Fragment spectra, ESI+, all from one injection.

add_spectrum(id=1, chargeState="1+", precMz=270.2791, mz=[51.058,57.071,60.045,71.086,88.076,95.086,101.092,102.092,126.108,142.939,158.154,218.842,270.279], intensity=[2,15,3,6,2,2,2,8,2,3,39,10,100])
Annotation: Ion C17H36NO+, likely [M+H]+ of C17H35NO; structure open. Retention 630 s.
Peak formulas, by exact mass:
270.279 precursor
158.154 C9H20NO+ loss of C8H16
102.092 C5H12NO+ loss of C12H24
95.086 C7H11+ loss of C10H25NO
88.076 C4H10NO+ loss of C13H26
71.086 C5H11+ loss of C12H25NO
60.045 C2H6NO+
57.071 C4H9+
Ranked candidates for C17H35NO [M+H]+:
0.14 N-(2-ethylhexyl)-3,5,5-trimethylhexanamide, CCCCC(CC)CNC(=O)CC(C)CC(C)(C)C
0.03 CCCCCCCCNC(=O)CC(C)CC(C)(C)C (in silico)
0.83 other

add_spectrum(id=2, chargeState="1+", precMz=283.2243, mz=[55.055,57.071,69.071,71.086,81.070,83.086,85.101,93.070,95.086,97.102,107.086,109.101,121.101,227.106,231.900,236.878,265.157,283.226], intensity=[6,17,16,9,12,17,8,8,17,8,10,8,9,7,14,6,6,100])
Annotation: Ion C15H32NaO3+, likely [M+Na]+ of C15H32O3; structure open. Another ion of the same compound would help confirm this. Retention 617 s.
Peak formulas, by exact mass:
283.226 precursor
121.101 C9H13+ loss of C6H19NaO3
109.101 C8H13+ loss of C7H19NaO3
107.086 C8H11+ loss of C7H21NaO3
97.102 C7H13+ loss of C8H19NaO3
95.086 C7H11+ loss of C8H21NaO3
93.070 C7H9+ loss of C8H23NaO3
85.101 C6H13+ loss of C9H19NaO3
83.086 C6H11+
81.070 C6H9+
71.086 C5H11+
69.071 C5H9+
57.071 C4H9+
55.055 C4H7+

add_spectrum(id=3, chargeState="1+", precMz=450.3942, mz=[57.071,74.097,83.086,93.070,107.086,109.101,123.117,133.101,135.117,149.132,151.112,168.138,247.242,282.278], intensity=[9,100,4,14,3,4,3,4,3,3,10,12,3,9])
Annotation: Tentative composition C28H52NO3+. Retention 661 s.
Peak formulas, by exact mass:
168.138 C10H18NO+
151.112 C10H15O+
133.101 C10H13+
109.101 C8H13+
93.070 C7H9+
83.086 C6H11+
74.097 C4H12N+
57.071 C4H9+

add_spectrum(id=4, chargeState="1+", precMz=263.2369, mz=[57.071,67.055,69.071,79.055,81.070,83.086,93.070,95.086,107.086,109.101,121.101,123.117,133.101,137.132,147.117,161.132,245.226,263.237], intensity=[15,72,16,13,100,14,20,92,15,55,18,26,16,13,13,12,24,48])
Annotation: The ion is C18H31O+. Retention 633 s.
Peak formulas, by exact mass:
263.237 precursor
245.226 C18H29+ loss of H2O
161.132 C12H17+ loss of C6H14O
147.117 C11H15+ loss of C7H16O
137.132 C10H17+ loss of C8H14O
133.101 C10H13+ loss of C8H18O
123.117 C9H15+ loss of C9H16O
121.101 C9H13+ loss of C9H18O
109.101 C8H13+ loss of C10H18O
107.086 C8H11+ loss of C10H20O
95.086 C7H11+ loss of C11H20O
93.070 C7H9+ loss of C11H22O
83.086 C6H11+ loss of C12H20O
81.070 C6H9+ loss of C12H22O
79.055 C6H7+ loss of C12H24O
69.071 C5H9+ loss of C13H22O
67.055 C5H7+ loss of C13H24O
57.071 C4H9+

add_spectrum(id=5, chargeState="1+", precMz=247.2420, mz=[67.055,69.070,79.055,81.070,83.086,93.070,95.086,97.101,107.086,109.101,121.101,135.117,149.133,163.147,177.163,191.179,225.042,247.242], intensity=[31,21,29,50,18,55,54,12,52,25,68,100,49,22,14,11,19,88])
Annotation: The ion is C18H31+. Retention 653 s.
Peak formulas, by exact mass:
247.242 precursor
191.179 C14H23+ loss of C4H8
149.133 C11H17+ loss of C7H14
135.117 C10H15+ loss of C8H16
121.101 C9H13+ loss of C9H18
109.101 C8H13+ loss of C10H18
107.086 C8H11+ loss of C10H20
97.101 C7H13+ loss of C11H18
95.086 C7H11+ loss of C11H20
93.070 C7H9+ loss of C11H22
83.086 C6H11+ loss of C12H20
81.070 C6H9+ loss of C12H22
79.055 C6H7+ loss of C12H24
69.070 C5H9+ loss of C13H22
67.055 C5H7+ loss of C13H24

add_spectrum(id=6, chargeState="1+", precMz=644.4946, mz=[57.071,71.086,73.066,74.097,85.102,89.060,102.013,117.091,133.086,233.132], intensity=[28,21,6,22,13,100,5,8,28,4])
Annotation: The ion is C32H70NO11+. Retention 625 s.
Peak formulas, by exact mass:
133.086 C6H13O3+
117.091 C6H13O2+
89.060 C4H9O2+
85.102 C6H13+
73.066 C4H9O+
71.086 C5H11+
57.071 C4H9+

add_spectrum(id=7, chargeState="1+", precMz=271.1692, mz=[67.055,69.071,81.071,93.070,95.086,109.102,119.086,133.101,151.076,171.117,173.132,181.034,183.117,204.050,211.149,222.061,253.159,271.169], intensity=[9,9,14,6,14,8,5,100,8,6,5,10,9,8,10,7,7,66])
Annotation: The ion is C18H23O2+. Retention 614 s.
Peak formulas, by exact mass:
271.169 precursor
253.159 C18H21O+ loss of H2O
211.149 C16H19+ loss of C2H4O2
183.117 C14H15+ loss of C4H8O2
173.132 C13H17+ loss of C5H6O2
171.117 C13H15+ loss of C5H8O2
151.076 C9H11O2+ loss of C9H12
133.101 C10H13+ loss of C8H10O2
119.086 C9H11+ loss of C9H12O2
109.102 C8H13+ loss of C10H10O2
95.086 C7H11+ loss of C11H12O2
93.070 C7H9+ loss of C11H14O2
81.071 C6H9+ loss of C12H14O2
69.071 C5H9+
67.055 C5H7+

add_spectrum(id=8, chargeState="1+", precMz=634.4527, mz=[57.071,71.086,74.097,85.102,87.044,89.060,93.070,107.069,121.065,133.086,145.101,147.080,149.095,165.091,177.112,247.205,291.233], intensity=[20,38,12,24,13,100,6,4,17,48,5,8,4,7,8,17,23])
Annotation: The ion is C33H64NO10+. Retention 616 s.
Peak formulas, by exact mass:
291.233 C19H31O2+
177.112 C8H17O4+
165.091 C10H13O2+
147.080 C10H11O+
133.086 C6H13O3+
121.065 C8H9O+
93.070 C7H9+
89.060 C4H9O2+
87.044 C4H7O2+
85.102 C6H13+
71.086 C5H11+
57.071 C4H9+

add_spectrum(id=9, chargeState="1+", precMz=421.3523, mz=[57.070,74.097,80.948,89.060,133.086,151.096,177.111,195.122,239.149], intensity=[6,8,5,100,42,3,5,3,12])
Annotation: Ion C23H49O6+, likely [M+H]+ of C23H48O6; structure open. Retention 639 s.
Peak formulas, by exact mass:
57.070 C4H9+
Ranked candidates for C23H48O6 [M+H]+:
0.16 2-[2-[2-[2-(2-tridecoxyethoxy)ethoxy]ethoxy]ethoxy]ethanol, CCCCCCCCCCCCCOCCOCCOCCOCCOCCO
0.08 CCCCCCCCCCCC(C)OCCOCCOCCOCCOCCO (in silico)
0.76 other

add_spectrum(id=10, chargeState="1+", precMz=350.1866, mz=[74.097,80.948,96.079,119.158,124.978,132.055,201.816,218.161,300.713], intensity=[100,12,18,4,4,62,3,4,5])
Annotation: Not annotated. Retention 675 s.

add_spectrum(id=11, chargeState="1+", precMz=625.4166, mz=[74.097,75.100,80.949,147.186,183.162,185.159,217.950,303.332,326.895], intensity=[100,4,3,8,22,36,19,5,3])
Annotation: No confident match or formula. Retention 669 s.

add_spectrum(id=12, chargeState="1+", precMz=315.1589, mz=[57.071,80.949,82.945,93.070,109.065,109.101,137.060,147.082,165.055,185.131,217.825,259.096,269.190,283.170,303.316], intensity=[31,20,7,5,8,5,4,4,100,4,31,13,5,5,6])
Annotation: Ion C19H23O4+, likely [M+H]+ of C19H22O4; structure open. Retention 614 s.
Peak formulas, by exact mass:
165.055 C9H9O3+ loss of C10H14O
137.060 C8H9O2+ loss of C11H14O2
109.101 C8H13+
109.065 C7H9O+
93.070 C7H9+
57.071 C4H9+

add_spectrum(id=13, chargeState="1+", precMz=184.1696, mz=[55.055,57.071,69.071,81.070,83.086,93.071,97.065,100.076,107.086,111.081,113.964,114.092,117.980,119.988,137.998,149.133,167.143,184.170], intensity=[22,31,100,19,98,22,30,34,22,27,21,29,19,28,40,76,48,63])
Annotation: The ion is C11H22NO+. Retention 634 s.
Peak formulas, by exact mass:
184.170 precursor
167.143 C11H19O+ loss of NH3
149.133 C11H17+ loss of H2O + NH3
114.092 C6H12NO+ loss of C5H10
111.081 C7H11O+ loss of C4H11N
107.086 C8H11+ loss of C3H11NO
100.076 C5H10NO+ loss of C6H12
97.065 C6H9O+ loss of C5H13N
93.071 C7H9+ loss of C4H13NO
83.086 C6H11+ loss of C5H11NO
81.070 C6H9+ loss of C5H13NO
69.071 C5H9+ loss of C6H13NO
57.071 C4H9+ loss of C7H13NO
55.055 C4H7+ loss of C7H15NO
Ranked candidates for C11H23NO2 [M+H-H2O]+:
0.23 3-hydroxyundecanamide, CCCCCCCCC(O)CC(N)=O
0.77 other

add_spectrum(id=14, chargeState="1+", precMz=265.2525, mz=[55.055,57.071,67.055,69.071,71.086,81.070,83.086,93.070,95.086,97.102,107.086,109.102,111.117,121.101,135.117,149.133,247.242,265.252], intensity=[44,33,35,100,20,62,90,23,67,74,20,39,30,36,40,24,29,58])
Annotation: Ion C18H33O+, likely [M+H-H2O]+ of C18H34O2; structure open. Retention 651 s.
Peak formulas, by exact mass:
265.252 precursor
247.242 C18H31+ loss of H2O
149.133 C11H17+ loss of C7H16O
135.117 C10H15+ loss of C8H18O
121.101 C9H13+ loss of C9H20O
111.117 C8H15+ loss of C10H18O
109.102 C8H13+ loss of C10H20O
107.086 C8H11+ loss of C10H22O
97.102 C7H13+ loss of C11H20O
95.086 C7H11+ loss of C11H22O
93.070 C7H9+ loss of C11H24O
83.086 C6H11+ loss of C12H22O
81.070 C6H9+ loss of C12H24O
71.086 C5H11+ loss of C13H22O
69.071 C5H9+ loss of C13H24O
67.055 C5H7+ loss of C13H26O
57.071 C4H9+
55.055 C4H7+

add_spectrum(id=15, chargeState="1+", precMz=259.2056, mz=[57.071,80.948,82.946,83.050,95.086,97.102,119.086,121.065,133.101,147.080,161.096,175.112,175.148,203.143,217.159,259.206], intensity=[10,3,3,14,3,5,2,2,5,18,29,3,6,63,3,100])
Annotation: The ion is C18H27O+. Retention 635 s.
Peak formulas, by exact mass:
259.206 precursor
217.159 C15H21O+ loss of C3H6
203.143 C14H19O+ loss of C4H8
175.148 C13H19+ loss of C5H8O
175.112 C12H15O+ loss of C6H12
161.096 C11H13O+ loss of C7H14
147.080 C10H11O+ loss of C8H16
133.101 C10H13+ loss of C8H14O
97.102 C7H13+ loss of C11H14O
95.086 C7H11+ loss of C11H16O
83.050 C5H7O+ loss of C13H20
57.071 C4H9+

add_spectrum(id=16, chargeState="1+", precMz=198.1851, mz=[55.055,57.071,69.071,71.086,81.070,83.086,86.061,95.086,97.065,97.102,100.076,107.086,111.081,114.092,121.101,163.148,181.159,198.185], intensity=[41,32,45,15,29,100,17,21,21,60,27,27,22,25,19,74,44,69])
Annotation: The ion is C12H24NO+. Retention 634 s.
Peak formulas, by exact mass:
198.185 precursor
181.159 C12H21O+ loss of NH3
163.148 C12H19+ loss of H2O + NH3
121.101 C9H13+ loss of C3H11NO
114.092 C6H12NO+ loss of C6H12
111.081 C7H11O+ loss of C5H13N
107.086 C8H11+ loss of C4H13NO
100.076 C5H10NO+ loss of C7H14
97.102 C7H13+ loss of C5H11NO
97.065 C6H9O+ loss of C6H15N
95.086 C7H11+ loss of C5H13NO
86.061 C4H8NO+ loss of C8H16
83.086 C6H11+ loss of C6H13NO
81.070 C6H9+ loss of C6H15NO
71.086 C5H11+ loss of C7H13NO
69.071 C5H9+ loss of C7H15NO
57.071 C4H9+ loss of C8H15NO
55.055 C4H7+ loss of C8H17NO

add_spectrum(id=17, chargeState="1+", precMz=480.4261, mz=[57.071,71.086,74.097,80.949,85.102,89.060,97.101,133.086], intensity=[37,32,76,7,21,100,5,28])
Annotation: The ion is C26H58NO6+. Class: Organooxygen compounds. Retention 683 s.
Peak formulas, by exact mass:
97.101 C7H13+
85.102 C6H13+
71.086 C5H11+
57.071 C4H9+

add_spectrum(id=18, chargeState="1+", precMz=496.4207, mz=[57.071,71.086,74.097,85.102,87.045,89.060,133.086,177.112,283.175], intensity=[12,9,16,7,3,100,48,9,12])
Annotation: Ion C26H58NO7+, likely [M+NH4]+ of C26H54O7; structure open. Retention 655 s.
Peak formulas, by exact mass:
283.175 C12H27O7+
85.102 C6H13+
71.086 C5H11+
57.071 C4H9+
Ranked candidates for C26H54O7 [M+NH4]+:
0.30 3,6,9,12,15,18-Hexaoxadotriacontan-1-ol, CCCCCCCCCCCCCCOCCOCCOCCOCCOCCOCCO
0.07 CCCCCCCCCCCCC(C)OCCOCCOCCOCCOCCOCCO (in silico)
0.63 other

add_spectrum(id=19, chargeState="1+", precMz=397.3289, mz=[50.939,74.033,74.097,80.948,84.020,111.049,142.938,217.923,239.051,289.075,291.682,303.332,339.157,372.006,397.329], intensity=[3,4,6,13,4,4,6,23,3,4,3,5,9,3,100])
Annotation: No confident match or formula. Retention 686 s.

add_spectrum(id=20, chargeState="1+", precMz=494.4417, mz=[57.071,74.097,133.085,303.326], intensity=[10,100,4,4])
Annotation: No annotation. Retention 667 s.

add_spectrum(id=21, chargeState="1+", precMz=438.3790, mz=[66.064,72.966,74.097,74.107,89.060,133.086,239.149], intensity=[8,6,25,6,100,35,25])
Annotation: The ion is C23H52NO6+. Retention 665 s.
Peak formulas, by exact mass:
239.149 C10H23O6+ loss of C13H29N

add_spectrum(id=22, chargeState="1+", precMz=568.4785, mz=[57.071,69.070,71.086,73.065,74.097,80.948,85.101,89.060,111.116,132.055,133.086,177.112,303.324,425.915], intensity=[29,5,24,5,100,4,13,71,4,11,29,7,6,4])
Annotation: The ion is C30H66NO8+. Retention 682 s.
Peak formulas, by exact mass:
111.116 C8H15+
85.101 C6H13+
73.065 C4H9O+
71.086 C5H11+
69.070 C5H9+
57.071 C4H9+

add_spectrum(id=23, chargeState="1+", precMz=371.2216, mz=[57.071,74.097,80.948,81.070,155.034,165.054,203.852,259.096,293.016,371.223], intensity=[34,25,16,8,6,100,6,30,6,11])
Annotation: Ion C23H31O4+, likely [M+H]+ of C23H30O4; structure open. Retention 614 s.
Peak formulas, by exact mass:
371.223 precursor
259.096 C15H15O4+ loss of C8H16
165.054 C9H9O3+
155.034 C7H7O4+
81.070 C6H9+
57.071 C4H9+
Ranked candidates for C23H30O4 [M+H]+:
0.05 COc1ccc(C(=O)c2cc(C(C)(C)C)c(O)c(C(C)(C)C)c2)cc1OC
0.04 COc1ccc(C(=O)Oc2ccc(C(C)(C)C)cc2C(C)(C)C)cc1OC (in silico)
0.04 COc1ccc(OC)c(C(=O)c2cc(C(C)(C)C)c(O)c(C(C)(C)C)c2)c1 (in silico)
0.03 COc1ccc(C(=O)Oc2ccc(C(C)(C)CC(C)(C)C)cc2)cc1OC (in silico)
0.84 other

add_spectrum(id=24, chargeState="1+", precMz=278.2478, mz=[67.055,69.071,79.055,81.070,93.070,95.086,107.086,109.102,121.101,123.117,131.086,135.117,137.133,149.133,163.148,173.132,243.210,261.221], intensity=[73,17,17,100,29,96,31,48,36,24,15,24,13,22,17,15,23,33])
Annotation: The ion is C18H32NO+. Retention 631 s.
Peak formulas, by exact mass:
261.221 C18H29O+ loss of NH3
163.148 C12H19+ loss of C6H13NO
149.133 C11H17+ loss of C7H15NO
137.133 C10H17+ loss of C8H15NO
135.117 C10H15+ loss of C8H17NO
131.086 C10H11+ loss of C8H21NO
123.117 C9H15+ loss of C9H17NO
121.101 C9H13+ loss of C9H19NO
109.102 C8H13+ loss of C10H19NO
107.086 C8H11+ loss of C10H21NO
95.086 C7H11+ loss of C11H21NO
93.070 C7H9+ loss of C11H23NO
81.070 C6H9+ loss of C12H23NO
79.055 C6H7+ loss of C12H25NO
69.071 C5H9+
67.055 C5H7+

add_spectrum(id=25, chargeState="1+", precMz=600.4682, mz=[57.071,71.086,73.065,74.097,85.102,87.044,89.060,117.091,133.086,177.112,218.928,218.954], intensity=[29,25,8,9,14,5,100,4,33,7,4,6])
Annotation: The ion is C30H66NO10+. Retention 626 s.
Peak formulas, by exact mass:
177.112 C8H17O4+
133.086 C6H13O3+
117.091 C6H13O2+
89.060 C4H9O2+
87.044 C4H7O2+
85.102 C6H13+
73.065 C4H9O+
71.086 C5H11+
57.071 C4H9+

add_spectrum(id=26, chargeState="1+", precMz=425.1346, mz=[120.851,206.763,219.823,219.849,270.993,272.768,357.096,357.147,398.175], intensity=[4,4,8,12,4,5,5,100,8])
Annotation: Unassigned. Retention 724 s.

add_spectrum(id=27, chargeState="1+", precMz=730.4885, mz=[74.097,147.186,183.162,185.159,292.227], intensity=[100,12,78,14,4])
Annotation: Not annotated. Retention 662 s.

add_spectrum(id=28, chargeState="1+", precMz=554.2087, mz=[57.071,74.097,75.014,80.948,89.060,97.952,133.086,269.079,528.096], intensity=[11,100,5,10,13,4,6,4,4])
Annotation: The ion is C35H33KNO3+. Another ion of the same compound would help confirm this. Retention 639 s.
Peak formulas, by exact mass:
74.097 C4H12N+
57.071 C4H9+

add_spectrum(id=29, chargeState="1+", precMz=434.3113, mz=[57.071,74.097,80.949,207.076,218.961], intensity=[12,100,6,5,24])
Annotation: The ion is C22H44NO7+. Retention 613 s.
Peak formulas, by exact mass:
74.097 C4H12N+
57.071 C4H9+
Ranked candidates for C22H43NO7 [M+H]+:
0.14 CCCCCCCCCCC(C(=O)NCCCC)C1(O)OC(CO)C(O)C(O)C1O
0.86 other

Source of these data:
Source given for the study: environmental samples
MS platform: Q Exactive
Study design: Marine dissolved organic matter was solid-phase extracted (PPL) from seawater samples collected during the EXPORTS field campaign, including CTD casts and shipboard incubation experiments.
This injection: setting: shipboard incubation experiment; material: seawater dissolved organic matter (PPL extract); method: LC-MS/MS positive mode, Q Exactive
Data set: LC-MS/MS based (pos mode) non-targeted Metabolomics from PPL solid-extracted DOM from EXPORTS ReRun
